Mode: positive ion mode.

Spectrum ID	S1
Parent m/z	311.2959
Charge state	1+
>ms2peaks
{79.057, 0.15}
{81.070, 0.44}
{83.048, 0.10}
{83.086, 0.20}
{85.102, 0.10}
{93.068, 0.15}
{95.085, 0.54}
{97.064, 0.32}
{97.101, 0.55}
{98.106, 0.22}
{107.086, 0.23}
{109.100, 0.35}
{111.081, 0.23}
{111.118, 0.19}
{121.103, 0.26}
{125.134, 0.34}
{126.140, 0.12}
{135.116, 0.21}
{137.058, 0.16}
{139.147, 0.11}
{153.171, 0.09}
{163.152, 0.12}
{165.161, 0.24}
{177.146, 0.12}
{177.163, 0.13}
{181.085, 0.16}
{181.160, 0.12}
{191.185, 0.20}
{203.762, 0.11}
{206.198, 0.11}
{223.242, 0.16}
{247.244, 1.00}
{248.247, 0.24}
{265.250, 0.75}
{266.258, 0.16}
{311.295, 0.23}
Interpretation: Ion formula C20H39O2+; adduct and structure open. May be an in-source fragment. (p = 1.00). Elutes at 8.7 min.
Annotated peaks: 311.295 C20H39O2+ (precursor); 247.244 C18H31+ (loss of C2H8O2); 223.242 C16H31+ (loss of C4H8O2); 181.160 C12H21O+; 139.147 C10H19+; 135.116 C10H15+; 111.118 C8H15+; 111.081 C7H11O+; 109.100 C8H13+; 107.086 C8H11+; 97.101 C7H13+; 97.064 C6H9O+; 95.085 C7H11+; 85.102 C6H13+; 83.086 C6H11+; 81.070 C6H9+

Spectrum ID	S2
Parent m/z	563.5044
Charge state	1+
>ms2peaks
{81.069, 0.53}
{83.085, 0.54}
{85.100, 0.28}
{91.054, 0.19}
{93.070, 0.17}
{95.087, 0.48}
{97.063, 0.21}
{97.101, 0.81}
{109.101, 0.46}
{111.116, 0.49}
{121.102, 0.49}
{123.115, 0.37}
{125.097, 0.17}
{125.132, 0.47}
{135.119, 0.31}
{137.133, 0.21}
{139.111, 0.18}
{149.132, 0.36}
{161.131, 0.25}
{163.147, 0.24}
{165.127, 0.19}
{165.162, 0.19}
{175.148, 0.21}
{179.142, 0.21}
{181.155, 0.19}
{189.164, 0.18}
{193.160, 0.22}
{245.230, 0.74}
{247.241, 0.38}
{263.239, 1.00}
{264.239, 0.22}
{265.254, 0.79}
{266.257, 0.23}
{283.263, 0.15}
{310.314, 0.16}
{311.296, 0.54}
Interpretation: Ion formula C36H67O4+; adduct and structure open. Likely class: Fatty Acyls. (p = 1.00). Elutes at 8.6 min.
Annotated peaks: 311.296 C20H39O2+; 283.263 C18H35O2+; 265.254 C18H33O+; 263.239 C18H31O+; 247.241 C18H31+; 193.160 C13H21O+; 189.164 C14H21+; 175.148 C13H19+; 165.127 C11H17O+; 163.147 C12H19+; 149.132 C11H17+; 137.133 C10H17+; 125.132 C9H17+; 125.097 C8H13O+; 121.102 C9H13+; 111.116 C8H15+; 109.101 C8H13+; 97.101 C7H13+; 95.087 C7H11+; 93.070 C7H9+; 91.054 C7H7+; 85.100 C6H13+; 83.085 C6H11+; 81.069 C6H9+

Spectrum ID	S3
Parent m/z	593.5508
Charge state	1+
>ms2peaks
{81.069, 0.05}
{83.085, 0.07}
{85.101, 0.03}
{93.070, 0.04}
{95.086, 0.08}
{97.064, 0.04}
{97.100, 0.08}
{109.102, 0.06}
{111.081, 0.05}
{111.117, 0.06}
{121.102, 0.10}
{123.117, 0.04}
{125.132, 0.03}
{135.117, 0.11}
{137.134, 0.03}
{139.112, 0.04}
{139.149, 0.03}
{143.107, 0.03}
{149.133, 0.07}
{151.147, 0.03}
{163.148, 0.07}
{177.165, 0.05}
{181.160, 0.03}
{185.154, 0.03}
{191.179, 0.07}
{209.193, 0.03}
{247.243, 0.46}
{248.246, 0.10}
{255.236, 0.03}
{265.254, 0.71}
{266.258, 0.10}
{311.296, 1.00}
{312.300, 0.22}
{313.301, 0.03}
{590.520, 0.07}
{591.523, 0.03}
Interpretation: Ion formula C38H73O4+; adduct and structure open. Likely class: Fatty Acyls. (p = 0.99). Elutes at 8.2 min.
Annotated peaks: 311.296 C20H39O2+; 265.254 C18H33O+; 247.243 C18H31+; 191.179 C14H23+; 177.165 C13H21+; 163.148 C12H19+; 149.133 C11H17+; 135.117 C10H15+; 123.117 C9H15+; 121.102 C9H13+; 111.117 C8H15+; 111.081 C7H11O+; 109.102 C8H13+; 97.064 C6H9O+; 95.086 C7H11+; 93.070 C7H9+; 83.085 C6H11+; 81.069 C6H9+

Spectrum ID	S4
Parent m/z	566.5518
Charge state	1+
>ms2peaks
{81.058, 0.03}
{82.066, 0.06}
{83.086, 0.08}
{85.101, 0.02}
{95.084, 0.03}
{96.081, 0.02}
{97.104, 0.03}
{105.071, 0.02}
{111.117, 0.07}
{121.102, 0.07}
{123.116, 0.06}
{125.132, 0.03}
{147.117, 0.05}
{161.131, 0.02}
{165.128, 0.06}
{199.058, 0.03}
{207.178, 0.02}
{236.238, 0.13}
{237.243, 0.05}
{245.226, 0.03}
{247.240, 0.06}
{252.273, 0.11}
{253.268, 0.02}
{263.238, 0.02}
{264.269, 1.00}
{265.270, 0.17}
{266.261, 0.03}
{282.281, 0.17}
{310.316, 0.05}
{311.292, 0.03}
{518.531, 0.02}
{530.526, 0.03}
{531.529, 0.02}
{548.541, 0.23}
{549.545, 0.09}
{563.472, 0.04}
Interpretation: Fragments are those of a ceramide. Mass fits Cer 18:1;O2/18:0, C36H71NO3, as [M+H]+. Elutes at 9.0 min.
Annotated peaks: 548.541 C36H70NO2+ (loss of H2O); 282.281 C18H36NO+; 264.269 C18H34N+; 236.238 C16H30N+; 165.128 C11H17O+; 147.117 C11H15+; 123.116 C9H15+; 121.102 C9H13+; 111.117 C8H15+; 83.086 C6H11+; 82.066 C5H8N+

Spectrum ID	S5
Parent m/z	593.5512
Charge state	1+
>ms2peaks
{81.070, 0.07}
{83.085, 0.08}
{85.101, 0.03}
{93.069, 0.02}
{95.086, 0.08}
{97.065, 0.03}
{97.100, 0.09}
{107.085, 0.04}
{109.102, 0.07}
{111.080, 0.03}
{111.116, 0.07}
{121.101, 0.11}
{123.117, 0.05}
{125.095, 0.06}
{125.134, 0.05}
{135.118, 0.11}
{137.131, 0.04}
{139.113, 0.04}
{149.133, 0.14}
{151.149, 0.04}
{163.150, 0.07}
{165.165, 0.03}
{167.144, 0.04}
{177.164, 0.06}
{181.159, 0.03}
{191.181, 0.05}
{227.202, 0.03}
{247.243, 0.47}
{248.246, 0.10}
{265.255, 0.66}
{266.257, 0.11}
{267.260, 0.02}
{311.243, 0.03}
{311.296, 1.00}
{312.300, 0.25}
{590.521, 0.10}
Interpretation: Ion formula C38H73O4+; adduct and structure open. (p = 0.99). Elutes at 8.2 min.
Annotated peaks: 311.296 C20H39O2+; 265.255 C18H33O+; 247.243 C18H31+; 191.181 C14H23+; 177.164 C13H21+; 151.149 C11H19+; 149.133 C11H17+; 139.113 C9H15O+; 135.118 C10H15+; 125.095 C8H13O+; 123.117 C9H15+; 121.101 C9H13+; 111.116 C8H15+; 109.102 C8H13+; 107.085 C8H11+; 97.100 C7H13+; 95.086 C7H11+; 83.085 C6H11+; 81.070 C6H9+

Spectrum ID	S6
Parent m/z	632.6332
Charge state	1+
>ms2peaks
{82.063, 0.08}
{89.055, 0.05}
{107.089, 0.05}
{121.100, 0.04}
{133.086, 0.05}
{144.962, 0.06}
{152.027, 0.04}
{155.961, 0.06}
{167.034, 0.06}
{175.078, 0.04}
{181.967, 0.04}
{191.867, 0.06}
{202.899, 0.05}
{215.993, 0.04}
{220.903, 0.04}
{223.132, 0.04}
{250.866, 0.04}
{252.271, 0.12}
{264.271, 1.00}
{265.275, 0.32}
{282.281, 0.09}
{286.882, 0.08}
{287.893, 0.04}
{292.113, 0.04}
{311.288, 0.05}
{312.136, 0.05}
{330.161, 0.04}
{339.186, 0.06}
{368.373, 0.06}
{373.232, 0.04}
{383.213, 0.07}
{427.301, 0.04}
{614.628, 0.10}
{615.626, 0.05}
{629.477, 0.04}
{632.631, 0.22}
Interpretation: Cer 18:1;O2/24:0, C42H83NO3, [M+H-H2O]+; ceramide by its class-specific fragments. Elutes at 8.3 min.
Annotated peaks: 632.631 C42H82NO2+ (precursor); 614.628 C42H80NO+ (loss of H2O); 282.281 C18H36NO+; 264.271 C18H34N+; 252.271 C17H34N+

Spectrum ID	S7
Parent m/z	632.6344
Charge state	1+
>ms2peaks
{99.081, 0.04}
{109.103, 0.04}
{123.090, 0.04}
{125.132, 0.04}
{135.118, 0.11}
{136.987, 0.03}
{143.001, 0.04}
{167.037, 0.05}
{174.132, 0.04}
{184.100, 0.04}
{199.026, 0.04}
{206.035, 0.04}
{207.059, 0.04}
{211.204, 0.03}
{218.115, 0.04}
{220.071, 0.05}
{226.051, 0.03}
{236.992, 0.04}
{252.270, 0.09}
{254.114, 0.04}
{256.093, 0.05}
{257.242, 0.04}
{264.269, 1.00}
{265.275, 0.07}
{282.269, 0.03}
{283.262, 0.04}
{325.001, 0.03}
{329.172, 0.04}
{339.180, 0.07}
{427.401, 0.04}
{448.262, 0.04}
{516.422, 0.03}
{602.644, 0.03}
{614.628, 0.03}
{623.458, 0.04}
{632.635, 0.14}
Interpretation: Fragments are those of a ceramide. Mass fits Cer 18:1;O2/24:0, C42H83NO3, as [M+H-H2O]+. Elutes at 8.3 min.
Annotated peaks: 632.635 C42H82NO2+ (precursor); 264.269 C18H34N+; 252.270 C17H34N+; 135.118 C10H15+

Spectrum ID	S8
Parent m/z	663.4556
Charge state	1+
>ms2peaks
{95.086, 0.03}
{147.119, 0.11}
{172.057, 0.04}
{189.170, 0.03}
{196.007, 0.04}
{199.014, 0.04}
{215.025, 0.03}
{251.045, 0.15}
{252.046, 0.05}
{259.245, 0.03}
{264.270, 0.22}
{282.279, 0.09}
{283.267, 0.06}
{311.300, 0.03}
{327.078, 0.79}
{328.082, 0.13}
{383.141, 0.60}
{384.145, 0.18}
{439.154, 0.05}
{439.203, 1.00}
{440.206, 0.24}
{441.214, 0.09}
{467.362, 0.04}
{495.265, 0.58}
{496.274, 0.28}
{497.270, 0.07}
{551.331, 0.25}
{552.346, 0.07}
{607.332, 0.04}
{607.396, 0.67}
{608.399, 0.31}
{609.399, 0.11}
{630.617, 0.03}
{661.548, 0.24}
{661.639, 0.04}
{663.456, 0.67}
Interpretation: Formula C42H63O4P, ion [M+H]+. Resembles Tris(2,4-di-tert-butylphenyl)phosphate (CC(C)(C)c1ccc(OP(=O)(Oc2ccc(C(C)(C)C)cc2C(C)(C)C)Oc2ccc(C(C)(C)C)cc2C(C)(C)C)c(C(C)(C)C)c1) but not peak for peak; possibly an isomer. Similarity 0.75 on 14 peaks. Elutes at 9.0 min.
Annotated peaks: 663.456 C42H64O4P+ (precursor); 607.396 C38H56O4P+ (loss of C4H8); 551.331 C34H48O4P+; 496.274 C30H41O4P+•; 495.265 C30H40O4P+; 439.203 C26H32O4P+; 383.141 C22H24O4P+

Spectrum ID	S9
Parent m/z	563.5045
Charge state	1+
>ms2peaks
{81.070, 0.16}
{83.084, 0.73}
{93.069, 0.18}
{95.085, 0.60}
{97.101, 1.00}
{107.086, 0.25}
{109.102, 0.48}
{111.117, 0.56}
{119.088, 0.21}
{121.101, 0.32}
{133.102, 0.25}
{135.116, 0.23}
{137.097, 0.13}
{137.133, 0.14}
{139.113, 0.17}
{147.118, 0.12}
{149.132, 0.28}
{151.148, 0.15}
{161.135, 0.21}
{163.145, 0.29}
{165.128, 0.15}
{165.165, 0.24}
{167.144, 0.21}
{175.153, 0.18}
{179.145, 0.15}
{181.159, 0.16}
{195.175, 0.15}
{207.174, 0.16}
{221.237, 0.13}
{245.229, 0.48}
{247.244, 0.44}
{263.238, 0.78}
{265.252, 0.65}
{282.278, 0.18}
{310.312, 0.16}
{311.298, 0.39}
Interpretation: Ion formula C36H67O4+; adduct and structure open. (p = 1.00). Elutes at 8.6 min.
Annotated peaks: 265.252 C18H33O+; 263.238 C18H31O+; 247.244 C18H31+; 207.174 C14H23O+; 195.175 C13H23O+; 181.159 C12H21O+; 179.145 C12H19O+; 167.144 C11H19O+; 165.165 C12H21+; 165.128 C11H17O+; 151.148 C11H19+; 149.132 C11H17+; 147.118 C11H15+; 139.113 C9H15O+; 137.133 C10H17+; 137.097 C9H13O+; 135.116 C10H15+; 133.102 C10H13+; 121.101 C9H13+; 111.117 C8H15+; 109.102 C8H13+; 107.086 C8H11+; 97.101 C7H13+; 95.085 C7H11+; 93.069 C7H9+; 81.070 C6H9+

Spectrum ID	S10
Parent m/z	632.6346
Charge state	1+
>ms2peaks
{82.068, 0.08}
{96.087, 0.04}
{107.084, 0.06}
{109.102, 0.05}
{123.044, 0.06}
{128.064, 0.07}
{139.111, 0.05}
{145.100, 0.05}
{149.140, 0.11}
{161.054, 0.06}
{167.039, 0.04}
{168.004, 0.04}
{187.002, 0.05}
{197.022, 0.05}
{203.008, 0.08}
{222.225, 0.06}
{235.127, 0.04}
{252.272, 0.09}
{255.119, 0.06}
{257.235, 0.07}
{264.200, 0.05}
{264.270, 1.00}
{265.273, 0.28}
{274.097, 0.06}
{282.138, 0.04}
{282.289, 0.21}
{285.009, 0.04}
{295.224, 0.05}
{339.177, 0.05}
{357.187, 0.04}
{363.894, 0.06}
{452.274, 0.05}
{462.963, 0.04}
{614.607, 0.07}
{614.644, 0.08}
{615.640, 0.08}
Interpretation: [M+H-H2O]+ of Cer 18:1;O2/24:0, C42H83NO3 (rule-based lipid annotation). Double-bond positions are not determined. Elutes at 8.3 min.
Annotated peaks: 264.270 C18H34N+; 145.100 C11H13+; 139.111 C9H15O+; 123.044 C7H7O2+; 109.102 C8H13+

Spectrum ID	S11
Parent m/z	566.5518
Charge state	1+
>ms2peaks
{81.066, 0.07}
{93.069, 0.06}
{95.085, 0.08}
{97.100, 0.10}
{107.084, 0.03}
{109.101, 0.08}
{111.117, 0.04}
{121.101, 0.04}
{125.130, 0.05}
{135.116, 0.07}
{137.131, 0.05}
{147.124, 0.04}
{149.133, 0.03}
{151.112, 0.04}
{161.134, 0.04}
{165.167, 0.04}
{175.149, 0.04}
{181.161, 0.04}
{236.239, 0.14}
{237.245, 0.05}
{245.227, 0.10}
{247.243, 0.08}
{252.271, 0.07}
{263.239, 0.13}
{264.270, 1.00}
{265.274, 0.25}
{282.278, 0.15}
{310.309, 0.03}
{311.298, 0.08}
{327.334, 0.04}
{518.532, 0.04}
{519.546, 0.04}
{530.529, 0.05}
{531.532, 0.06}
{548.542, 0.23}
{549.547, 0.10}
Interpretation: Head-group and chain ions give ceramide: Cer 18:1;O2/18:0, C36H71NO3, [M+H]+. Elutes at 9.0 min.
Annotated peaks: 548.542 C36H70NO2+ (loss of H2O); 530.529 C36H68NO+ (loss of 2 H2O); 282.278 C18H36NO+; 264.270 C18H34N+; 263.239 C18H31O+; 252.271 C17H34N+; 247.243 C18H31+; 245.227 C18H29+; 236.239 C16H30N+; 175.149 C13H19+; 135.116 C10H15+; 111.117 C8H15+; 109.101 C8H13+; 95.085 C7H11+; 93.069 C7H9+

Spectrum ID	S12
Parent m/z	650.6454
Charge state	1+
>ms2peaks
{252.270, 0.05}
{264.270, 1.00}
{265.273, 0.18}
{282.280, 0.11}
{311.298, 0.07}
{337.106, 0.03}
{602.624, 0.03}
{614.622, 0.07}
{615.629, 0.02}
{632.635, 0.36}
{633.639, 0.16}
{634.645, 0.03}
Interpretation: Level 3: Cer 18:1;O2/24:0 | C42H83NO3 | [M+H]+. Elutes at 8.7 min.
Annotated peaks: 632.635 C42H82NO2+ (loss of H2O); 614.622 C42H80NO+ (loss of 2 H2O); 282.280 C18H36NO+; 264.270 C18H34N+; 252.270 C17H34N+

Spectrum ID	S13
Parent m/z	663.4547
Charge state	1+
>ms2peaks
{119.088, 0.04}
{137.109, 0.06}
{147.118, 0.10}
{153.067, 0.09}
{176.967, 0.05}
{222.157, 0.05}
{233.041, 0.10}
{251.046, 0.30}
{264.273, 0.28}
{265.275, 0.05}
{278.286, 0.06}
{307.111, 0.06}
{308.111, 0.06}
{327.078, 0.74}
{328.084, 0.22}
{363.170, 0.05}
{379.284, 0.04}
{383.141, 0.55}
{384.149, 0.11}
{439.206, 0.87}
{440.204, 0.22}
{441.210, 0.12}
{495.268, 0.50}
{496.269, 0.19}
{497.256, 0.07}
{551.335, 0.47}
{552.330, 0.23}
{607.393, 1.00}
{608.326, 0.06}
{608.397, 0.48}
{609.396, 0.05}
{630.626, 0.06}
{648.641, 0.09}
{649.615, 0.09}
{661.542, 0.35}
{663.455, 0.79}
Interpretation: Formula C42H63O4P, ion [M+H]+. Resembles Tris(2,4-di-tert-butylphenyl)phosphate (CC(C)(C)c1ccc(OP(=O)(Oc2ccc(C(C)(C)C)cc2C(C)(C)C)Oc2ccc(C(C)(C)C)cc2C(C)(C)C)c(C(C)(C)C)c1) but not peak for peak; possibly an isomer. Compound class: Organic acids and derivatives > Organic phosphoric acids and derivatives. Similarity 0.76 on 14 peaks. Elutes at 9.0 min.
Annotated peaks: 663.455 C42H64O4P+ (precursor); 607.393 C38H56O4P+ (loss of C4H8); 495.268 C30H40O4P+; 439.206 C26H32O4P+; 384.149 C22H25O4P+•; 383.141 C22H24O4P+; 327.078 C18H16O4P+

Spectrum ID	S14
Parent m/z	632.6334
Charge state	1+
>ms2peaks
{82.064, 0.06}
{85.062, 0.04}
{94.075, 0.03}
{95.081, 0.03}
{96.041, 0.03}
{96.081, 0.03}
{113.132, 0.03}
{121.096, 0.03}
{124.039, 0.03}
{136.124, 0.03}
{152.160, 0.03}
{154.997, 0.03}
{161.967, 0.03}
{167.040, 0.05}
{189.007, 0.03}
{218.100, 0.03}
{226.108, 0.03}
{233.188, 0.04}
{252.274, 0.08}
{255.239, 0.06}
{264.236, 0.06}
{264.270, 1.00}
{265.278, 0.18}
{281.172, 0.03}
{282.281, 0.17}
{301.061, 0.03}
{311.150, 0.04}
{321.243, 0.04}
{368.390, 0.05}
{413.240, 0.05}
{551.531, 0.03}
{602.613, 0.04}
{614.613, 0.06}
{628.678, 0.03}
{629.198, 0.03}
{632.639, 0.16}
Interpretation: Fragments are those of a ceramide. Mass fits Cer 18:1;O2/24:0, C42H83NO3, as [M+H-H2O]+. Elutes at 8.3 min.
Annotated peaks: 632.639 C42H82NO2+ (precursor); 368.390 C24H50NO+; 282.281 C18H36NO+; 264.270 C18H34N+; 82.064 C5H8N+

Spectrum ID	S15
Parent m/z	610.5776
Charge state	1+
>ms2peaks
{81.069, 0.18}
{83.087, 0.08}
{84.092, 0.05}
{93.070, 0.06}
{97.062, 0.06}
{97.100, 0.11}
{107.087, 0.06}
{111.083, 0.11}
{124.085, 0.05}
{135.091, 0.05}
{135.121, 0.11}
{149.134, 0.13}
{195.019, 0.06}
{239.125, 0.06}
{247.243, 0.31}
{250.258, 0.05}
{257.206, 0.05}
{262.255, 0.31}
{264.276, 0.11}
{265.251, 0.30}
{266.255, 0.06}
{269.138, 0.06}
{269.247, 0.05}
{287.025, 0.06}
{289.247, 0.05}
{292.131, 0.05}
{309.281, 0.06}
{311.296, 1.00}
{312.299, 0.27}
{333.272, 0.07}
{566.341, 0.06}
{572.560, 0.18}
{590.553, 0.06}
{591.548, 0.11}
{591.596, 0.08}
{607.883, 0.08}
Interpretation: Ion formula C38H76NO4+; adduct and structure open. (p = 0.93). Elutes at 8.7 min.
Annotated peaks: 572.560 C35H74NO4+ (loss of C3H2); 311.296 C20H39O2+; 309.281 C20H37O2+; 269.247 C17H33O2+; 265.251 C18H33O+; 262.255 C18H32N+; 247.243 C18H31+; 107.087 C8H11+; 97.100 C7H13+; 93.070 C7H9+

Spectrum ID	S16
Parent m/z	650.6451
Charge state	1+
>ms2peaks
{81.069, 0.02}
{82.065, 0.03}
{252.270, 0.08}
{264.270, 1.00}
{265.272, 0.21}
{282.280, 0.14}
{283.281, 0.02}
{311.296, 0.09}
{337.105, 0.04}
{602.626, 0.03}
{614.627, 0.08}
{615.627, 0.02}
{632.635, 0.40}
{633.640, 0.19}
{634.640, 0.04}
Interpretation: ceramide; Cer 18:1;O2/24:0; C42H83NO3; [M+H]+. Elutes at 8.6 min.
Annotated peaks: 632.635 C42H82NO2+ (loss of H2O); 614.627 C42H80NO+ (loss of 2 H2O); 311.296 C20H39O2+; 282.280 C18H36NO+; 264.270 C18H34N+; 252.270 C17H34N+

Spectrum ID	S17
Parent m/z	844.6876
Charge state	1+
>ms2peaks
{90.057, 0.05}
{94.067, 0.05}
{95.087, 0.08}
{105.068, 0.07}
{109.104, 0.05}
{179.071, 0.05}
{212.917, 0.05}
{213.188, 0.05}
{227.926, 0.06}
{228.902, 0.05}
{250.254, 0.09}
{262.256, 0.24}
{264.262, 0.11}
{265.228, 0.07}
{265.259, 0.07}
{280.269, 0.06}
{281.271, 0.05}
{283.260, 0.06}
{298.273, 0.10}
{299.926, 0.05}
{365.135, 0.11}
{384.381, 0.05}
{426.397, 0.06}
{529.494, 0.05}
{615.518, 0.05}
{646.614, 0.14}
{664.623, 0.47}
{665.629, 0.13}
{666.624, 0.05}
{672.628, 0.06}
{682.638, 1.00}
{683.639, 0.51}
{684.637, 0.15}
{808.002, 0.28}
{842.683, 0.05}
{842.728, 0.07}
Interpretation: Ion C48H94NO10+, likely [M+H]+ of C48H93NO10; structure open. (p = 0.92). Elutes at 8.7 min.
Annotated peaks: 683.639 C46H83O3+; 682.638 C42H84NO5+; 666.624 C45H80NO2+; 664.623 C42H82NO4+; 646.614 C42H80NO3+; 615.518 C36H71O7+; 426.397 C26H52NO3+; 298.273 C18H36NO2+; 250.254 C17H32N+; 179.071 C10H11O3+

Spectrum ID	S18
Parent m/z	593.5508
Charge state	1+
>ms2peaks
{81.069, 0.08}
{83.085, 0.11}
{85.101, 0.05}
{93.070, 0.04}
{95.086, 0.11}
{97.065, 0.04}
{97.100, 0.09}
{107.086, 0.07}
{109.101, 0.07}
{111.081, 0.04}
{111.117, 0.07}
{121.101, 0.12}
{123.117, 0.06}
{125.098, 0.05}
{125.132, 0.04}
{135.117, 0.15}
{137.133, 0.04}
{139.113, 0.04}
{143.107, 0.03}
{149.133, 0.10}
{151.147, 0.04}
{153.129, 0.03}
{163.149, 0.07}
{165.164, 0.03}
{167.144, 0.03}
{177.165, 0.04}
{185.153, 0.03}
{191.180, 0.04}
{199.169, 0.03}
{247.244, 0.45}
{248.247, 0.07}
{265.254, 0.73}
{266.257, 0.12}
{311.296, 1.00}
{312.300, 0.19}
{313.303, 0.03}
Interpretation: Ion formula C38H73O4+; adduct and structure open. (p = 0.99). Elutes at 8.7 min.
Annotated peaks: 311.296 C20H39O2+; 265.254 C18H33O+; 247.244 C18H31+; 177.165 C13H21+; 163.149 C12H19+; 149.133 C11H17+; 135.117 C10H15+; 125.098 C8H13O+; 123.117 C9H15+; 121.101 C9H13+; 111.117 C8H15+; 109.101 C8H13+; 107.086 C8H11+; 97.100 C7H13+; 97.065 C6H9O+; 95.086 C7H11+; 85.101 C6H13+; 83.085 C6H11+; 81.069 C6H9+

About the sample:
MS platform: maXis
Run type: blank
Project: CMI - UVA Fecal Metabolomics 10.11.2018
